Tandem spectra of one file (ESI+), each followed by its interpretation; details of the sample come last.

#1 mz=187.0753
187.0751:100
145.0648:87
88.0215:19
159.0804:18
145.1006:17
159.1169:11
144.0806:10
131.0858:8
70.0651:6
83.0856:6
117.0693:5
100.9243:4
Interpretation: The ion is C12H11O2+. Elutes at 196 s.
Peak formulas, by exact mass: 117.0693: C9H9+; 131.0858: C10H11+; 145.0648: C10H9O+; 159.0804: C11H11O+; 187.0751: C12H11O2+ (precursor)

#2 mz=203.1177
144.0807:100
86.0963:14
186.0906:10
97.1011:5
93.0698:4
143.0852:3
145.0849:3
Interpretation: C12H15N2O+; most likely C12H14N2O as [M+H]+. No structure assigned. Class: Indoles and derivatives. Elutes at 197 s.
Peak formulas, by exact mass: 144.0807: C10H10N+; 186.0906: C12H12NO+
Ranked candidates for C12H14N2O [M+H]+: N-Acetyltryptamine, CC(=O)NCCc1c[nH]c2ccccc12 (19%); other (81%)

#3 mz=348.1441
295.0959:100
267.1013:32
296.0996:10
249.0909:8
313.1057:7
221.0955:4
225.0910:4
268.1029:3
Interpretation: The ion is C18H22NO6+. Elutes at 204 s.
Peak formulas, by exact mass: 221.0955: C16H13O+; 249.0909: C17H13O2+; 267.1013: C17H15O3+; 295.0959: C18H15O4+; 313.1057: C18H17O5+

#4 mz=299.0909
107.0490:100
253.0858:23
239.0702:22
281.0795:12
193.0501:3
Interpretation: The ion is C17H15O5+. Elutes at 209 s.
Peak formulas, by exact mass: 107.0490: C7H7O+; 239.0702: C15H11O3+; 253.0858: C16H13O3+; 281.0795: C17H13O4+

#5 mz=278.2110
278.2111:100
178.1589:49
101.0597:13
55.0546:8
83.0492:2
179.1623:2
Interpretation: The ion is C17H28NO2+. Elutes at 210 s.
Peak formulas, by exact mass: 55.0546: C4H7+; 83.0492: C5H7O+; 101.0597: C5H9O2+; 178.1589: C12H20N+; 278.2111: C17H28NO2+ (precursor)

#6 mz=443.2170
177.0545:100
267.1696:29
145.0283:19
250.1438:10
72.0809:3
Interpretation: The ion is C24H31N2O6+. Class: Cinnamic acids and derivatives. Elutes at 216 s.
Peak formulas, by exact mass: 145.0283: C9H5O2+; 177.0545: C10H9O3+; 250.1438: C14H20NO3+; 267.1696: C14H23N2O3+

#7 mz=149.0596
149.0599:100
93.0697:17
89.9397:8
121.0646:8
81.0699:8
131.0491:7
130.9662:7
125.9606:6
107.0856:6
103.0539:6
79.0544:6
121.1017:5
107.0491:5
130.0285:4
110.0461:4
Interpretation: The ion is C9H9O2+. Elutes at 217 s.
Peak formulas, by exact mass: 79.0544: C6H7+; 93.0697: C7H9+; 103.0539: C8H7+; 107.0491: C7H7O+; 121.0646: C8H9O+; 131.0491: C9H7O+; 149.0599: C9H9O2+ (precursor)

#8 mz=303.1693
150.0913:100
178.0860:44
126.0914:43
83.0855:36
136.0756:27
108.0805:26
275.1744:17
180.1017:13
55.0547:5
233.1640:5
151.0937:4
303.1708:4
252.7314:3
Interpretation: The ion is C17H23N2O3+. Elutes at 219 s.
Peak formulas, by exact mass: 55.0547: C4H7+; 83.0855: C6H11+; 108.0805: C7H10N+; 126.0914: C7H12NO+; 136.0756: C8H10NO+; 150.0913: C9H12NO+; 178.0860: C10H12NO2+; 180.1017: C10H14NO2+; 233.1640: C14H21N2O+; 275.1744: C16H23N2O2+; 303.1708: C17H23N2O3+ (precursor)

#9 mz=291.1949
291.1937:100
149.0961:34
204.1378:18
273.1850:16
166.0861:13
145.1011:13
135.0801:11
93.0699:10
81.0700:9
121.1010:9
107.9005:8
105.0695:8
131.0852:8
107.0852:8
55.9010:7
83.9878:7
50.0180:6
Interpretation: The ion is C18H27O3+. Elutes at 223 s.
Peak formulas, by exact mass: 81.0700: C6H9+; 93.0699: C7H9+; 105.0695: C8H9+; 107.0852: C8H11+; 121.1010: C9H13+; 131.0852: C10H11+; 135.0801: C9H11O+; 145.1011: C11H13+; 149.0961: C10H13O+; 273.1850: C18H25O2+; 291.1937: C18H27O3+ (precursor)

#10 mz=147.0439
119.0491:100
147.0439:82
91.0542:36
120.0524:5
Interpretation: The ion is C9H7O2+. Possibly formed in the source. Elutes at 229 s.
Peak formulas, by exact mass: 91.0542: C7H7+; 119.0491: C8H7O+; 147.0439: C9H7O2+ (precursor)

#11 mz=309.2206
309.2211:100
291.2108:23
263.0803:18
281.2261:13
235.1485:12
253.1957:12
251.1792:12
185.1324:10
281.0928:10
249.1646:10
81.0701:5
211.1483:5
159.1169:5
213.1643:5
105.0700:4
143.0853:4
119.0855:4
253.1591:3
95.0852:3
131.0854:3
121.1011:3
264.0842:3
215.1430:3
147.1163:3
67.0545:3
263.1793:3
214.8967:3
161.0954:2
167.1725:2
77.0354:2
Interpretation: The ion is C22H29O+. Elutes at 241 s.
Peak formulas, by exact mass: 67.0545: C5H7+; 81.0701: C6H9+; 95.0852: C7H11+; 105.0700: C8H9+; 119.0855: C9H11+; 121.1011: C9H13+; 131.0854: C10H11+; 143.0853: C11H11+; 147.1163: C11H15+; 159.1169: C12H15+; 161.0954: C11H13O+; 185.1324: C14H17+; 211.1483: C16H19+; 213.1643: C16H21+; 215.1430: C15H19O+; 235.1485: C18H19+; 249.1646: C19H21+; 251.1792: C19H23+; 253.1591: C18H21O+; 253.1957: C19H25+; 263.1793: C20H23+; 281.2261: C21H29+; 291.2108: C22H27+; 309.2211: C22H29O+ (precursor)

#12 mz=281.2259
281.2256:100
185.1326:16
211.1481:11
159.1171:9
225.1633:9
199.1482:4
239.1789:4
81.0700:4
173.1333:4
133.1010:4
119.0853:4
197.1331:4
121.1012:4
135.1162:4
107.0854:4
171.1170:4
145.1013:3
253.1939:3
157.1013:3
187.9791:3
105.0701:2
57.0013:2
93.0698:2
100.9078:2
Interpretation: The ion is C21H29+. Elutes at 241 s.
Peak formulas, by exact mass: 81.0700: C6H9+; 93.0698: C7H9+; 105.0701: C8H9+; 107.0854: C8H11+; 119.0853: C9H11+; 121.1012: C9H13+; 133.1010: C10H13+; 135.1162: C10H15+; 145.1013: C11H13+; 157.1013: C12H13+; 159.1171: C12H15+; 171.1170: C13H15+; 173.1333: C13H17+; 185.1326: C14H17+; 197.1331: C15H17+; 199.1482: C15H19+; 211.1481: C16H19+; 225.1633: C17H21+; 239.1789: C18H23+; 253.1939: C19H25+; 281.2256: C21H29+ (precursor)

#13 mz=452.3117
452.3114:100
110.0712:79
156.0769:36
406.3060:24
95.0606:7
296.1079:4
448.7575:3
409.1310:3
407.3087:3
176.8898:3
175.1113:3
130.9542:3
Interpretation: C24H42N3O5+; most likely C24H41N3O5 as [M+H]+. No structure assigned. Class: Carboxylic acids and derivatives. Elutes at 245 s.
Peak formulas, by exact mass: 95.0606: C5H7N2+; 110.0712: C5H8N3+; 156.0769: C6H10N3O2+; 406.3060: C23H40N3O3+; 452.3114: C24H42N3O5+ (precursor)
Ranked candidates for C24H41N3O5 [M+H]+: O=C(O)CCCCCCCCCCCCCCCCC(=O)NC(Cc1cnc[nH]1)C(=O)O (in silico) (12%); O=C(CCCCCCCC1OC1CCCCCCCCO)NC(Cc1cnc[nH]1)C(=O)O (in silico) (4%); other (84%)

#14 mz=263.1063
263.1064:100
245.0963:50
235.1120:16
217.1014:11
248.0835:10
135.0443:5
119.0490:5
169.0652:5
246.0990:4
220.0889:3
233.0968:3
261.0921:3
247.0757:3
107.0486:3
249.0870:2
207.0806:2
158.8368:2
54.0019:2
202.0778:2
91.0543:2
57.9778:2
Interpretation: The ion is C18H15O2+. Elutes at 255 s.
Peak formulas, by exact mass: 91.0543: C7H7+; 107.0486: C7H7O+; 119.0490: C8H7O+; 135.0443: C8H7O2+; 169.0652: C12H9O+; 207.0806: C15H11O+; 217.1014: C17H13+; 233.0968: C17H13O+; 235.1120: C17H15O+; 245.0963: C18H13O+; 247.0757: C17H11O2+; 248.0835: C17H12O2+•; 263.1064: C18H15O2+ (precursor)

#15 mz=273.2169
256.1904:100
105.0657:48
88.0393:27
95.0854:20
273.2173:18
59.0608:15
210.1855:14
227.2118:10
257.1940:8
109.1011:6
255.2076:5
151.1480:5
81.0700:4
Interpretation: C14H29N2O3+; most likely C14H28N2O3 as [M+H]+. No structure assigned. Class: Carboxylic acids and derivatives. Elutes at 260 s.
Peak formulas, by exact mass: 59.0608: C2H7N2+; 81.0700: C6H9+; 88.0393: C3H6NO2+; 95.0854: C7H11+; 105.0657: C3H9N2O2+; 109.1011: C8H13+; 151.1480: C11H19+; 210.1855: C13H24NO+; 227.2118: C13H27N2O+; 255.2076: C14H27N2O2+; 256.1904: C14H26NO3+; 273.2173: C14H29N2O3+ (precursor)

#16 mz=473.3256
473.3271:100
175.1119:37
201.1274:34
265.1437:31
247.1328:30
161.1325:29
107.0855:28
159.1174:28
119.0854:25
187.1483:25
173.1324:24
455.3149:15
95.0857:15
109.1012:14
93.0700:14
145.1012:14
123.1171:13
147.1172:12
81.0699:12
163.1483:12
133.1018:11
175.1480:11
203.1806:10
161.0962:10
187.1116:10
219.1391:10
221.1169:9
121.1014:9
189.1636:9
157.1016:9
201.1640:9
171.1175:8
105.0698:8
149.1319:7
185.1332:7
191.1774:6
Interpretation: The ion is C29H45O5+. Class: Prenol lipids. Elutes at 261 s.
Peak formulas, by exact mass: 81.0699: C6H9+; 93.0700: C7H9+; 95.0857: C7H11+; 105.0698: C8H9+; 107.0855: C8H11+; 109.1012: C8H13+; 119.0854: C9H11+; 121.1014: C9H13+; 123.1171: C9H15+; 133.1018: C10H13+; 145.1012: C11H13+; 147.1172: C11H15+; 149.1319: C11H17+; 157.1016: C12H13+; 159.1174: C12H15+; 161.0962: C11H13O+; 161.1325: C12H17+; 163.1483: C12H19+; 171.1175: C13H15+; 173.1324: C13H17+; 175.1119: C12H15O+; 175.1480: C13H19+; 185.1332: C14H17+; 187.1116: C13H15O+; 187.1483: C14H19+; 189.1636: C14H21+; 201.1274: C14H17O+; 201.1640: C15H21+; 221.1169: C13H17O3+; 247.1328: C15H19O3+; 265.1437: C15H21O4+; 455.3149: C29H43O4+; 473.3271: C29H45O5+ (precursor)

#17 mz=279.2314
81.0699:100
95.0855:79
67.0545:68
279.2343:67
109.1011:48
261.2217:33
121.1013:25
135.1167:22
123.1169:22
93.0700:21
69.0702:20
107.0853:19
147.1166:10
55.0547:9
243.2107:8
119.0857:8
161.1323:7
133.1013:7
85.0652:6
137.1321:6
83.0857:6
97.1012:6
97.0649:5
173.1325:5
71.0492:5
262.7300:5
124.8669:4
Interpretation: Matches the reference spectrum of FA 18:3: C18H30O2, ion [M+H]+. (fatty acid). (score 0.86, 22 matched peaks). Elutes at 261 s.
Peak formulas, by exact mass: 55.0547: C4H7+; 67.0545: C5H7+; 69.0702: C5H9+; 81.0699: C6H9+; 83.0857: C6H11+; 93.0700: C7H9+; 95.0855: C7H11+; 97.0649: C6H9O+; 97.1012: C7H13+; 107.0853: C8H11+; 109.1011: C8H13+; 119.0857: C9H11+; 121.1013: C9H13+; 123.1169: C9H15+; 133.1013: C10H13+; 135.1167: C10H15+; 137.1321: C10H17+; 147.1166: C11H15+; 161.1323: C12H17+; 243.2107: C18H27+; 261.2217: C18H29O+; 279.2343: C18H31O2+ (precursor)

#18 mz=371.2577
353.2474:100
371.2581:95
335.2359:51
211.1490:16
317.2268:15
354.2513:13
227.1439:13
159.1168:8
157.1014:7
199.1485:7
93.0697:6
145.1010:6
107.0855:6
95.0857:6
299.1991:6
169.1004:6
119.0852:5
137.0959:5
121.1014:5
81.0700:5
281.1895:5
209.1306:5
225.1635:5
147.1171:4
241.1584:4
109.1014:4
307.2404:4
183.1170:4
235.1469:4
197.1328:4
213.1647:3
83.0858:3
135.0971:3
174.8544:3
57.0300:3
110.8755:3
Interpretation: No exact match. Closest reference: 12-Ketolithocholic acid, CC(CCC(=O)O)C1CCC2C3CCC4CC(O)CCC4(C)C3CC(=O)C12C ([M+H-H2O]+ 373.2737), shifted by -2.0157 (-H2). (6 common, 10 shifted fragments) Ion formula C24H35O3+. Treat the relationship as a lead only. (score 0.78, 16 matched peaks). Elutes at 277 s.
Peak formulas, by exact mass: 81.0700: C6H9+; 93.0697: C7H9+; 95.0857: C7H11+; 107.0855: C8H11+; 109.1014: C8H13+; 119.0852: C9H11+; 121.1014: C9H13+; 145.1010: C11H13+; 147.1171: C11H15+; 157.1014: C12H13+; 159.1168: C12H15+; 183.1170: C14H15+; 197.1328: C15H17+; 199.1485: C15H19+; 211.1490: C16H19+; 213.1647: C16H21+; 225.1635: C17H21+; 227.1439: C16H19O+; 241.1584: C17H21O+; 317.2268: C24H29+; 335.2359: C24H31O+; 353.2474: C24H33O2+; 371.2581: C24H35O3+ (precursor)

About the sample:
Organism: Rattus
MS platform: Q Exactive
Preparation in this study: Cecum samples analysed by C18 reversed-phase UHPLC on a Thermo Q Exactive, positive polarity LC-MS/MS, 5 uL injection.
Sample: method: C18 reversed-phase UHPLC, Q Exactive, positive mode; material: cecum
Project: SEED - Rat Cecum
Keywords: SEED, CMI, rat, cecum
